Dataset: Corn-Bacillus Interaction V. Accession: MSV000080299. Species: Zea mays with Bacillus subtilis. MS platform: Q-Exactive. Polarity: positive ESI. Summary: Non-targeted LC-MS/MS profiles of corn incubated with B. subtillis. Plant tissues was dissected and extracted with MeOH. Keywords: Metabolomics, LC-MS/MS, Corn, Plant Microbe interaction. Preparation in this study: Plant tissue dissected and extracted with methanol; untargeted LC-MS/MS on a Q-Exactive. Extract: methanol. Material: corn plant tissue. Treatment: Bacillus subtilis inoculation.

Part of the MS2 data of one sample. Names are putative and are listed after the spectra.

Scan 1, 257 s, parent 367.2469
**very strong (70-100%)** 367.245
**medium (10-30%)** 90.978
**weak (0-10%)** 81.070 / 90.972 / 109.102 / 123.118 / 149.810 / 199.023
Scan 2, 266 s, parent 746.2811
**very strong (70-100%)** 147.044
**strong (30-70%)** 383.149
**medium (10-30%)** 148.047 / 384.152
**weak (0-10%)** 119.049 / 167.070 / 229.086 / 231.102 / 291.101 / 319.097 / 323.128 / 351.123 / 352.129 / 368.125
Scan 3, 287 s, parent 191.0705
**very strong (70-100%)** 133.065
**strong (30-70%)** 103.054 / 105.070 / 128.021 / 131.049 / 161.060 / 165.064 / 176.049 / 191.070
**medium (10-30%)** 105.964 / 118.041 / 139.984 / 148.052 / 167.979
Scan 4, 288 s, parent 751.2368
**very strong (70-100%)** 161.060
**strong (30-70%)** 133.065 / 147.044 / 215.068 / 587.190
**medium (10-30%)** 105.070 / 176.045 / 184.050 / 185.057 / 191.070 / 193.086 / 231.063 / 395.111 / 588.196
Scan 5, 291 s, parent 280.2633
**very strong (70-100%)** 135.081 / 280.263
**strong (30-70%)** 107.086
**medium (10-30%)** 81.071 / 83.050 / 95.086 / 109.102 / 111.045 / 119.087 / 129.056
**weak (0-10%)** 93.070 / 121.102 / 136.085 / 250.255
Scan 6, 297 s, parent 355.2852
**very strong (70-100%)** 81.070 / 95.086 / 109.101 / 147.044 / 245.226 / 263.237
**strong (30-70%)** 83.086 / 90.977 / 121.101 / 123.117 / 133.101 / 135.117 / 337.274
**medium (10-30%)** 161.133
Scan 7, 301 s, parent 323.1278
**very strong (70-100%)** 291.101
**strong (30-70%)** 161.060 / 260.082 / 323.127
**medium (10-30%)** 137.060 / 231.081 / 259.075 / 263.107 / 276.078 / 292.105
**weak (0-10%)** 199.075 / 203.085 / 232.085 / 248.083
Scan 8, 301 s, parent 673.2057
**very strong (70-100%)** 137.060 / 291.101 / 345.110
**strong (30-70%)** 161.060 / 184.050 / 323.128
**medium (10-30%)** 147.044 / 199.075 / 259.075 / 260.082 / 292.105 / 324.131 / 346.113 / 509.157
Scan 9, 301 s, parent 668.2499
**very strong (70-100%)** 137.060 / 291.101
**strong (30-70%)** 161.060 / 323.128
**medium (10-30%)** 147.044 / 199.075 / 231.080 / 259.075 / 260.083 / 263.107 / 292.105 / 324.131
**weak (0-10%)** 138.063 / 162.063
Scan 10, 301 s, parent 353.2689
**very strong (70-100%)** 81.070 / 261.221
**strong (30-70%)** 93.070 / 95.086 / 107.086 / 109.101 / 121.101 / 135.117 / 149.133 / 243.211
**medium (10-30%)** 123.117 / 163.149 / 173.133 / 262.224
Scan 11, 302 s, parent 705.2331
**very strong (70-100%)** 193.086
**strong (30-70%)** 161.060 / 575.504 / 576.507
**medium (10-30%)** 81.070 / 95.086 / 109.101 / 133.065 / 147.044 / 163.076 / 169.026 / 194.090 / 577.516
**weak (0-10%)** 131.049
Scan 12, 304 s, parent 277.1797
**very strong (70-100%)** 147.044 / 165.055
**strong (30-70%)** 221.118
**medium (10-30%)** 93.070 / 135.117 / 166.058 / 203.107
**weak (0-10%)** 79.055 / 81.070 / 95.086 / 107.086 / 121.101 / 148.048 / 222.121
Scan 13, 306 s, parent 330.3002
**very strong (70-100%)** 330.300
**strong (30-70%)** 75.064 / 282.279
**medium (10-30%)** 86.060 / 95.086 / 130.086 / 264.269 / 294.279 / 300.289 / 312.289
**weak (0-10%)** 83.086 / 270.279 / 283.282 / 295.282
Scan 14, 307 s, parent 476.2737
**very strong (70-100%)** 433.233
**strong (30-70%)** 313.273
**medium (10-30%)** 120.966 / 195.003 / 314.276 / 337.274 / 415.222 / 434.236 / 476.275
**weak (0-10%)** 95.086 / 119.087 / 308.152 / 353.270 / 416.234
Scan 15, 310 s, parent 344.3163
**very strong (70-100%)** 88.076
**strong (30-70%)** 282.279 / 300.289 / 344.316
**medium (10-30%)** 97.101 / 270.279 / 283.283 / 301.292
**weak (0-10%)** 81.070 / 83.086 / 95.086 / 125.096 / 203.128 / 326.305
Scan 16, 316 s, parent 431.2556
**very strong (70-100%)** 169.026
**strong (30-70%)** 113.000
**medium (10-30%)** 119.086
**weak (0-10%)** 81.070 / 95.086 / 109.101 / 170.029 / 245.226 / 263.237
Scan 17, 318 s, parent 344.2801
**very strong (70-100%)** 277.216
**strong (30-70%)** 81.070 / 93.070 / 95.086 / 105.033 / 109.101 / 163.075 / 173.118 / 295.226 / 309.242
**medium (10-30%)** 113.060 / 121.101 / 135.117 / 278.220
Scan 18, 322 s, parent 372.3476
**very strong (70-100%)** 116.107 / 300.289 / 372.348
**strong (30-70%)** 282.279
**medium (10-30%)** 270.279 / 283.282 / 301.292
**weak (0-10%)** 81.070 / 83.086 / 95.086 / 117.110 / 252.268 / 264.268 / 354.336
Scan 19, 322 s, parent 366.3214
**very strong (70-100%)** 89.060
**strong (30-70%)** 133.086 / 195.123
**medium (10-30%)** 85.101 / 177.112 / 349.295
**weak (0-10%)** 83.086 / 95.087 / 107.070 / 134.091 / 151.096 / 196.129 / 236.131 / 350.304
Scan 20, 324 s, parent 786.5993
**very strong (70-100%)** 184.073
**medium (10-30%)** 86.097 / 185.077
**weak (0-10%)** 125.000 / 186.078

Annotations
1 (367.2469): Unassigned.
2 (746.2811): C40H44NO13+; most likely C40H40O13 as [M+NH4]+. No structure assigned.
Possible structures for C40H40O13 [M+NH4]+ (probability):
COc1cc(C2OC(c3cc(OC)c(O)c(OC)c3)C(COC(=O)C=Cc3ccc(O)cc3)C2COC(=O)C=Cc2ccc(O)cc2)cc(OC)c1O (30%)
COc1cc(C2OC(c3cc(OC)c(O)c(OC)c3)C(COC(=O)C=Cc3ccc(O)cc3)C2COC(=O)C=Cc2ccc(O)cc2)cc(CO)c1O (7%)
none of these (63%)
3 (191.0705): Composition C11H11O3+; not identified further.
4 (751.2368): C40H40NaO13+; most likely C40H40O13 as [M+Na]+. No structure assigned.
5 (280.2633): Composition C18H34NO+; not identified further. Another ion of the same compound would help confirm this.
6 (355.2852): C21H38O4, [M+H]+: MG 18:2 or an isomer (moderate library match). Compound class: monoacylglycerol.
7 (323.1278): Composition C20H19O4+; not identified further.
8 (673.2057): C38H34NaO10+; most likely C38H34O10 as [M+Na]+. No structure assigned.
Possible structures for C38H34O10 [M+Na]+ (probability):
COc1cc(C2Oc3c(OC)cc(C=CCOC(=O)C=Cc4ccc(O)cc4)cc3C2COC(=O)C=Cc2ccc(O)cc2)ccc1O (in silico) (11%)
COc1cc(C2Oc3c(ccc(C=CCOC(=O)C=Cc4ccc(O)cc4)c3OC)C2COC(=O)C=Cc2ccc(O)cc2)ccc1O (in silico) (3%)
none of these (86%)
9 (668.2499): C38H38NO10+; most likely C38H34O10 as [M+NH4]+. No structure assigned. Class: 2-arylbenzofuran flavonoids.
Possible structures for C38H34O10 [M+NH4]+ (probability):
COc1cc(C2Oc3c(OC)cc(C=CCOC(=O)C=Cc4ccc(O)cc4)cc3C2COC(=O)C=Cc2ccc(O)cc2)ccc1O (in silico) (16%)
COc1cc(C2Oc3c(ccc(C=CCOC(=O)C=Cc4ccc(O)cc4)c3OC)C2COC(=O)C=Cc2ccc(O)cc2)ccc1O (in silico) (3%)
none of these (81%)
10 (353.2689): Composition C21H37O4+; not identified further. Class: Fatty Acyls.
11 (705.2331): Fragments: 193.086 C11H13O3+, 161.060 C10H9O2+, 95.086 C7H11+. C39H38NaO11+; most likely C39H38O11 as [M+Na]+. No structure assigned.
12 (277.1797): Fragments: 221.118 C13H17O3+, 165.055 C9H9O3+, 147.044 C9H7O2+. Composition C17H25O3+; not identified further.
13 (330.3002): Composition C19H40NO3+; not identified further.
14 (476.2737): [M+Na]+ of LPE 16:0, C21H44NO7P.
15 (344.3163): Composition C20H42NO3+; not identified further.
16 (431.2556): Composition C22H40O6P+; not identified further. Another ion of the same compound would help confirm this.
17 (344.2801): Fragment formulas: 309.242 C19H33O3+, 277.216 C18H29O2+, 173.118 C9H17O3+, 109.101 C8H13+, 93.070 C7H9+, 81.070 C6H9+. C19H38NO4+; most likely C19H34O4 as [M+NH4]+. No structure assigned. Class: Fatty Acyls.
18 (372.3476): C22H46NO3+; most likely C22H45NO3 as [M+H]+. No structure assigned.
19 (366.3214): C19H44NO5+; most likely C19H40O5 as [M+NH4]+. No structure assigned. Class: Organooxygen compounds.
Possible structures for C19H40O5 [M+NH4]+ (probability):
2-[2-[2-(2-undecoxyethoxy)ethoxy]ethoxy]ethanol, CCCCCCCCCCCOCCOCCOCCOCCO (49%)
none of these (51%)
20 (786.5993): PC 36:2, C44H84NO8P, [M+H]+; phosphatidylcholine by its class-specific fragments. Only the total of carbons and double bonds is known.
